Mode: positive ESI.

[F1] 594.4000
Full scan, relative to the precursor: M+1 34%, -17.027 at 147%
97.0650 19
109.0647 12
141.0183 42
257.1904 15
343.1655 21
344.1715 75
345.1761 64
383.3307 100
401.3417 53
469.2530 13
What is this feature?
Composition C33H56NO8+; not identified further. Likely class: Steroids and steroid derivatives. Estimated probability 0.96. tR 1.6 min. CE 30.
Peak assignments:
  97.0650: C6H9O+
  109.0647: C7H9O+
  141.0183: C6H5O4+
  257.1904: C18H25O+
  344.1715: C16H26NO7+
  383.3307: C27H43O+
  401.3417: C27H45O2+

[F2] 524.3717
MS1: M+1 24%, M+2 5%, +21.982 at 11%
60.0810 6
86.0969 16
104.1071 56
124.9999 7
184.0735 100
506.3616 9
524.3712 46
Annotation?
Lipid: LPC 18:0 (C26H54NO7P, [M+H]+). tR 1.6 min. CE 30.
Peak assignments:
  60.0810: C3H10N+
  86.0969: C5H12N+
  104.1071: C5H14NO+
  124.9999: C2H6O4P+
  184.0735: C5H15NO4P+
  506.3616: C26H53NO6P+ (H2O lost)
  524.3712: C26H55NO7P+ precursor

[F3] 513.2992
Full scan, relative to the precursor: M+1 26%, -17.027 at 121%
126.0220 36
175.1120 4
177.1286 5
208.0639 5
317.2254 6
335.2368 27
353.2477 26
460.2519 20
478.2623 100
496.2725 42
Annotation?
Likely formula C26H41NO6S ([M+NH4]+, ion C26H45N2O6S+). Likely class: Steroids and steroid derivatives. Estimated probability 0.96. tR 1.6 min. CE 30.
Peak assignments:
  126.0220: C2H8NO3S+
  175.1120: C12H15O+
  208.0639: C7H14NO4S+
  317.2254: C16H33N2O2S+
  460.2519: C26H38NO4S+ (2 H2O + NH3 lost)
  478.2623: C26H40NO5S+ (H2O + NH3 lost)
  496.2725: C26H42NO6S+ (NH3 lost)
Structure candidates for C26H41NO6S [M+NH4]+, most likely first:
  10% CC(CCC(=O)NCCS(=O)(=O)O)C1CCC2C3C(O)CC4=CC(=O)CCC4(C)C3CCC12C
  90% other

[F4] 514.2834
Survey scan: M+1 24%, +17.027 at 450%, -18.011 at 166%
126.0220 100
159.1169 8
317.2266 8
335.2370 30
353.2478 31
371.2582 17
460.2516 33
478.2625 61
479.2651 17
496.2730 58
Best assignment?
Composition C26H44NO7S+; not identified further. Likely class: Steroids and steroid derivatives. Estimated probability 0.99. tR 1.6 min. CE 30.
Peak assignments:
  126.0220: C2H8NO3S+
  159.1169: C12H15+
  317.2266: C24H29+
  335.2370: C24H31O+
  353.2478: C24H33O2+
  371.2582: C24H35O3+
  460.2516: C26H38NO4S+ (3 H2O lost)
  478.2625: C26H40NO5S+ (2 H2O lost)
  496.2730: C26H42NO6S+ (H2O lost)

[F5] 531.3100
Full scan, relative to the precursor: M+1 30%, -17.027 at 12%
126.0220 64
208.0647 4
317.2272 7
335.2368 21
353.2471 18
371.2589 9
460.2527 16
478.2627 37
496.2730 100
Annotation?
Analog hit: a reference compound | CC(CCC(=O)O)C1CCC2C3C(O)CC4CC(NCCS(=O)(=O)O)CCC4(C)C3CCC12C | [M+NH4]+ | delta +13.9793 | +O -H2. Likely C26H43NO7S, observed as [M+NH4]+. Reads as CH2 oxidized to a carbonyl. The link is tentative. tR 1.6 min. CE 30.
Peak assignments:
  126.0220: C2H8NO3S+
  371.2589: C24H35O3+
  460.2527: C26H38NO4S+ (H9NO3 lost)
  478.2627: C26H40NO5S+ (2 H2O + NH3 lost)
  496.2730: C26H42NO6S+ (H2O + NH3 lost)

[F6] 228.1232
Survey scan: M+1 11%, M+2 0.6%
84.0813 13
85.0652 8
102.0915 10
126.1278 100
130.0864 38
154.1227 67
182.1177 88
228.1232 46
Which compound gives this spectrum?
Composition C11H18NO4+; not identified further. Estimated probability 0.99. tR 1.6 min. CE 30.
Peak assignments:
  84.0813: C5H10N+
  85.0652: C5H9O+
  102.0915: C5H12NO+
  126.1278: C8H16N+
  130.0864: C6H12NO2+ (C5H6O2 lost)
  154.1227: C9H16NO+ (C2H2O3 lost)
  182.1177: C10H16NO2+ (CH2O2 lost)
  228.1232: C11H18NO4+ precursor

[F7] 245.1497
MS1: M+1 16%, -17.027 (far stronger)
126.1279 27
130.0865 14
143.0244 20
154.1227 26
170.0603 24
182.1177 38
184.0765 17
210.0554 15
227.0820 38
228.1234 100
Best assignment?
Composition C11H21N2O4+; not identified further. Estimated probability 0.97. tR 1.7 min. CE 30.
Peak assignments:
  126.1279: C8H16N+
  130.0865: C6H12NO2+
  154.1227: C9H16NO+ (C2H5NO3 lost)
  182.1177: C10H16NO2+ (CH5NO2 lost)
  228.1234: C11H18NO4+ (NH3 lost)

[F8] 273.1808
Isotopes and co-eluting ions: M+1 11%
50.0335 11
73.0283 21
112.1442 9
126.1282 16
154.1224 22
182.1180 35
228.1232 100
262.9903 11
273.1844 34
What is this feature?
Ion formula probably C13H25N2O4+. Estimated probability 0.67. tR 1.7 min. CE 30.
Peak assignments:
  73.0283: C3H5O2+
  126.1282: C8H16N+
  154.1224: C9H16NO+
  182.1180: C10H16NO2+ (C3H9NO2 lost)
  228.1232: C11H18NO4+ (C2H7N lost)

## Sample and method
Mass spectrometer: Thermo Q Exactive HF hybrid Orbitrap
Preparation in this study: Intestinal content lysed in acetonitrile/methanol/ammonium bicarbonate, protein precipitated with methanol, MTBE liquid-liquid extraction, hydrophilic phase analysed by HILIC ( XBridge BEH Amide) on Q Exactive HF, positive mode.
Sample metadata: run type: pooled QC; chromatography: HILIC; XBridge BEH Amide (100 x 2.1mm,2.5um); material: Feces
Dataset: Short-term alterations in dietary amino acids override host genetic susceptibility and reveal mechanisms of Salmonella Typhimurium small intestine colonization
